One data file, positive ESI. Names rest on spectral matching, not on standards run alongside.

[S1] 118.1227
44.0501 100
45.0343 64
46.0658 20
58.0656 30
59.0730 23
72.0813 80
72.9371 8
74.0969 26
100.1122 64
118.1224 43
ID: N,N-Diethylethanolamine, C6H15NO, [M+H]+, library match (level 2). SMILES OCCN(CC)CC. Class: Organic nitrogen compounds > Organonitrogen compounds.
Annotated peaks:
- 44.0501: C2H6N+ (loss of C4H10O)
- 45.0343: C2H5O+ (loss of C4H11N)
- 46.0658: C2H8N+ (loss of C4H8O)
- 58.0656: C3H8N+ (loss of C3H8O)
- 72.0813: C4H10N+ (loss of C2H6O)
- 74.0969: C4H12N+ (loss of C2H4O)
- 100.1122: C6H14N+ (loss of H2O)
- 118.1224: C6H16NO+ precursor

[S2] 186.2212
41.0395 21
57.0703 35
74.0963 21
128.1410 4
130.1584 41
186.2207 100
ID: Ion formula C12H28N+; adduct and structure open. Likely class: Organonitrogen compounds.
Annotated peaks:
- 41.0395: C3H5+ (loss of C9H23N)
- 57.0703: C4H9+ (loss of C8H19N)
- 74.0963: C4H12N+ (loss of C8H16)
- 130.1584: C8H20N+ (loss of C4H8)
- 186.2207: C12H28N+ precursor

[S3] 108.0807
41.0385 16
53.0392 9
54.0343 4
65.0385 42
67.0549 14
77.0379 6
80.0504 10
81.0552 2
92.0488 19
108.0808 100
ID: Level 3: C7H9N | [M+H]+ | 2,6-Dimethylpyridine or isomer | Cc1cccc(C)n1.
Annotated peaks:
- 41.0385: C3H5+ (loss of C4H5N)
- 65.0385: C5H5+ (loss of C2H5N)
- 67.0549: C5H7+ (loss of C2H3N)
- 92.0488: C6H6N+ (loss of CH4)
- 108.0808: C7H10N+ precursor

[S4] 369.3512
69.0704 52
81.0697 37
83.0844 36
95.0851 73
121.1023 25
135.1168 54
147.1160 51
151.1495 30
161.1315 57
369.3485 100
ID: Ion formula C27H45+; adduct and structure open. Likely class: Steroids and steroid derivatives.
Structure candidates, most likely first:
- 0.26 Cholesterol, CC(C)CCCC(C)C1CCC2C3CC=C4CC(O)CCC4(C)C3CCC12C as [M+H-H2O]+
- 0.10 5alpha-cholest-7-en-3beta-ol, CC(C)CCCC(C)C1CCC2C3=CCC4CC(O)CCC4(C)C3CCC21C as [M+H-H2O]+
- 0.06 Cholesta-3,5-diene, CC(C)CCCC(C)C1CCC2C3CC=C4C=CCCC4(C)C3CCC12C as [M+H]+
- 0.58 other
Annotated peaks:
- 69.0704: C5H9+
- 81.0697: C6H9+
- 83.0844: C6H11+
- 95.0851: C7H11+
- 135.1168: C10H15+
- 147.1160: C11H15+
- 161.1315: C12H17+
- 369.3485: C27H45+ precursor

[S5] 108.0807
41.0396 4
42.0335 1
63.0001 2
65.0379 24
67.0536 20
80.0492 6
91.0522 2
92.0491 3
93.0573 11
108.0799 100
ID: C7H9N, seen as [M+H]+. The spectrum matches 2,6-Dimethylpyridine, Cc1cccc(C)n1 (MSI level 2).
Annotated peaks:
- 42.0335: C2H4N+ (loss of C5H6)
- 65.0379: C5H5+ (loss of C2H5N)
- 67.0536: C5H7+ (loss of C2H3N)
- 80.0492: C5H6N+ (loss of C2H4)
- 92.0491: C6H6N+ (loss of CH4)
- 93.0573: C6H7N+•
- 108.0799: C7H10N+ precursor

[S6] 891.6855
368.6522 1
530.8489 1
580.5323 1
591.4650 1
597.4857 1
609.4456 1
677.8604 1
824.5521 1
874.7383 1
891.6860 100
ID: Unassigned.

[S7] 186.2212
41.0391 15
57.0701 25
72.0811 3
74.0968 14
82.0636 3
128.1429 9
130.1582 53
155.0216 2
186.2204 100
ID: Ion formula C12H28N+; adduct and structure open.
Annotated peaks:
- 41.0391: C3H5+ (loss of C9H23N)
- 57.0701: C4H9+ (loss of C8H19N)
- 72.0811: C4H10N+ (loss of C8H18)
- 74.0968: C4H12N+ (loss of C8H16)
- 128.1429: C8H18N+ (loss of C4H10)
- 130.1582: C8H20N+ (loss of C4H8)
- 186.2204: C12H28N+ precursor

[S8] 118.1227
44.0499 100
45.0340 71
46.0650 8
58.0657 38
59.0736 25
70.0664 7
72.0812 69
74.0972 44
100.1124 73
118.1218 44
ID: [M+H]+, C6H15NO, CCN(CC)CCO, N,N-Diethylethanolamine [level 2].
Annotated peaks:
- 44.0499: C2H6N+ (loss of C4H10O)
- 45.0340: C2H5O+ (loss of C4H11N)
- 46.0650: C2H8N+ (loss of C4H8O)
- 58.0657: C3H8N+ (loss of C3H8O)
- 72.0812: C4H10N+ (loss of C2H6O)
- 74.0972: C4H12N+ (loss of C2H4O)
- 100.1124: C6H14N+ (loss of H2O)
- 118.1218: C6H16NO+ precursor

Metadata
Organism or sample type: Homo sapiens
Mass spectrometer: 6545 Q-TOF LC/MS
Title: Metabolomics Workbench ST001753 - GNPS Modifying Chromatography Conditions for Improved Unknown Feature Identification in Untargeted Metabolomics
Tags: GNPS
Repository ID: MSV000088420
